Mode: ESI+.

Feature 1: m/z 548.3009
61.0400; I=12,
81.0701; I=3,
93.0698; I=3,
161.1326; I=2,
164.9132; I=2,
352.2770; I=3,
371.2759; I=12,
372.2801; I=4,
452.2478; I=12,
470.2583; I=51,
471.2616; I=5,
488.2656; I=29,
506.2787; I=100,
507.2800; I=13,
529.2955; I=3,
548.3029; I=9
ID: Unassigned. Observed at 286 s.

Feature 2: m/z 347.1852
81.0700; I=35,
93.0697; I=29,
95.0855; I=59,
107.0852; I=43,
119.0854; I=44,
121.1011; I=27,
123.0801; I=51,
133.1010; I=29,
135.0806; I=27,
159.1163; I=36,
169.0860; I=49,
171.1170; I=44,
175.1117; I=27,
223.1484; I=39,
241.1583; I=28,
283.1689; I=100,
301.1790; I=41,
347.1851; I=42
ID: Ion formula C20H27O5+; adduct and structure open. Observed at 284 s.
Assigned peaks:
  81.0700: C6H9+
  93.0697: C7H9+
  95.0855: C7H11+
  107.0852: C8H11+
  119.0854: C9H11+
  121.1011: C9H13+
  123.0801: C8H11O+
  133.1010: C10H13+
  135.0806: C9H11O+
  159.1163: C12H15+ (C8H12O5 lost)
  169.0860: C9H13O3+ (C11H14O2 lost)
  171.1170: C13H15+ (C7H12O5 lost)
  175.1117: C12H15O+ (C8H12O4 lost)
  223.1484: C17H19+ (C3H8O5 lost)
  241.1583: C17H21O+ (C3H6O4 lost)
  283.1689: C19H23O2+ (CH2O2 + H2O lost)
  301.1790: C19H25O3+ (CH2O2 lost)
  347.1851: precursor

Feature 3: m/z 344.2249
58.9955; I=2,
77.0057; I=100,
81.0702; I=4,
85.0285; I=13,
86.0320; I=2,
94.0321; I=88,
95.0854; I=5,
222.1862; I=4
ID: Ion formula C18H34NO3S+; adduct and structure open. Observed at 289 s.
Assigned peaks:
  77.0057: C2H5OS+
  85.0285: C4H5O2+
  94.0321: C2H8NOS+
  95.0854: C7H11+
  222.1862: C14H24NO+ (C4H10O2S lost)

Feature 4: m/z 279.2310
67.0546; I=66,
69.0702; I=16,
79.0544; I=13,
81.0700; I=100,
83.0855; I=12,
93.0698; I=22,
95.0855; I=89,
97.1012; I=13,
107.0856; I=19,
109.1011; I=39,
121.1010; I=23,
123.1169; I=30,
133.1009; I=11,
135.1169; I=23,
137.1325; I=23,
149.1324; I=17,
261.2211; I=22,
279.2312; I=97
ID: Ion formula C18H31O2+; adduct and structure open. Likely class: Fatty Acyls. Observed at 288 s.
Assigned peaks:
  67.0546: C5H7+
  69.0702: C5H9+
  79.0544: C6H7+
  81.0700: C6H9+ (C12H22O2 lost)
  83.0855: C6H11+ (C12H20O2 lost)
  93.0698: C7H9+ (C11H22O2 lost)
  95.0855: C7H11+ (C11H20O2 lost)
  97.1012: C7H13+ (C11H18O2 lost)
  107.0856: C8H11+ (C10H20O2 lost)
  109.1011: C8H13+ (C10H18O2 lost)
  121.1010: C9H13+ (C9H18O2 lost)
  123.1169: C9H15+ (C9H16O2 lost)
  133.1009: C10H13+ (C8H18O2 lost)
  135.1169: C10H15+ (C8H16O2 lost)
  137.1325: C10H17+ (C8H14O2 lost)
  149.1324: C11H17+ (C7H14O2 lost)
  261.2211: C18H29O+ (H2O lost)
  279.2312: precursor

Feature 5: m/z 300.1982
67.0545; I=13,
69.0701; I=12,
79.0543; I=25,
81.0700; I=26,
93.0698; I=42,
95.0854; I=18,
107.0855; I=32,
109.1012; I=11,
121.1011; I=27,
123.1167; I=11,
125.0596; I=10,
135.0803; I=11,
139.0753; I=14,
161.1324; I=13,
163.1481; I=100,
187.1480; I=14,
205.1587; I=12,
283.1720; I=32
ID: Ion formula C16H30NO2S+; adduct and structure open. Observed at 290 s.
Assigned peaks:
  67.0545: C5H7+
  69.0701: C5H9+
  79.0543: C6H7+
  81.0700: C6H9+
  93.0698: C7H9+
  95.0854: C7H11+
  107.0855: C8H11+ (C8H19NO2S lost)
  109.1012: C8H13+ (C8H17NO2S lost)
  121.1011: C9H13+ (C7H17NO2S lost)
  123.1167: C9H15+ (C7H15NO2S lost)
  125.0596: C7H9O2+ (C9H21NS lost)
  135.0803: C9H11O+ (C7H19NOS lost)
  139.0753: C8H11O2+ (C8H19NS lost)
  161.1324: C12H17+ (C4H13NO2S lost)
  163.1481: C12H19+ (C4H11NO2S lost)
  187.1480: C14H19+ (C2H11NO2S lost)
  205.1587: C14H21O+ (C2H9NOS lost)
  283.1720: C16H27O2S+ (NH3 lost)

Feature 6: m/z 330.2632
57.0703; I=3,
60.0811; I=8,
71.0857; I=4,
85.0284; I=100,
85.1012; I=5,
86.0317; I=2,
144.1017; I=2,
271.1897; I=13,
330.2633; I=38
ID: CAR 11:0, C18H35NO4, [M+H]+; acylcarnitine by its class-specific fragments. The spectrum gives chain length, not branching or attachment site. Observed at 290 s.
Assigned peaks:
  60.0811: C3H10N+
  71.0857: C5H11+
  85.0284: C4H5O2+
  85.1012: C6H13+
  271.1897: C15H27O4+ (C3H9N lost)
  330.2633: precursor

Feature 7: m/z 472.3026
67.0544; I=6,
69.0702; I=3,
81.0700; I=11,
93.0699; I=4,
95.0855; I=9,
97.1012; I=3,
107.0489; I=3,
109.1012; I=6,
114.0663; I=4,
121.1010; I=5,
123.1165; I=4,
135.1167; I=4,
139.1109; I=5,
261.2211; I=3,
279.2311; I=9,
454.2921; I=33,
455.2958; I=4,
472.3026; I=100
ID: Ion C26H43NNaO5+, likely [M+Na]+ of C26H43NO5; structure open. Observed at 287 s.
Assigned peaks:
  67.0544: C5H7+
  69.0702: C5H9+
  81.0700: C6H9+
  93.0699: C7H9+
  95.0855: C7H11+
  97.1012: C7H13+
  107.0489: C7H7O+
  109.1012: C8H13+
  121.1010: C9H13+
  123.1165: C9H15+
  135.1167: C10H15+
  139.1109: C9H15O+
  261.2211: C18H29O+
  279.2311: C18H31O2+ (C8H12NNaO3 lost)
  454.2921: C26H41NNaO4+ (H2O lost)
  472.3026: precursor

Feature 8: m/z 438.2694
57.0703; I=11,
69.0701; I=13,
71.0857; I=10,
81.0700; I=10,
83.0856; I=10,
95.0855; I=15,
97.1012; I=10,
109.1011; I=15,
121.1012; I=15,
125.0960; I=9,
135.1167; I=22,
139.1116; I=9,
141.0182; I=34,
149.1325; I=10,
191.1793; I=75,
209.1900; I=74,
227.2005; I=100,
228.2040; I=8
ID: Ion C20H40NO9+, likely [M+NH4]+ of C20H36O9; structure open. Likely class: Fatty Acyls. Observed at 284 s.
Assigned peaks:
  57.0703: C4H9+
  69.0701: C5H9+
  71.0857: C5H11+
  81.0700: C6H9+
  83.0856: C6H11+
  95.0855: C7H11+
  97.1012: C7H13+
  109.1011: C8H13+
  121.1012: C9H13+
  125.0960: C8H13O+
  135.1167: C10H15+
  139.1116: C9H15O+
  141.0182: C6H5O4+
  149.1325: C11H17+
  191.1793: C14H23+
  209.1900: C14H25O+
  227.2005: C14H27O2+

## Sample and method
Species: Homo sapiens
Acquired on: Q Exactive
Method: C18 RP-UHPLC, positive mode, Q Exactive
Clinical group: no diabetes, overweight
Material: urine
Dataset: IIN - Seed Urine Data
Tags: Urine, Diabetes, Human
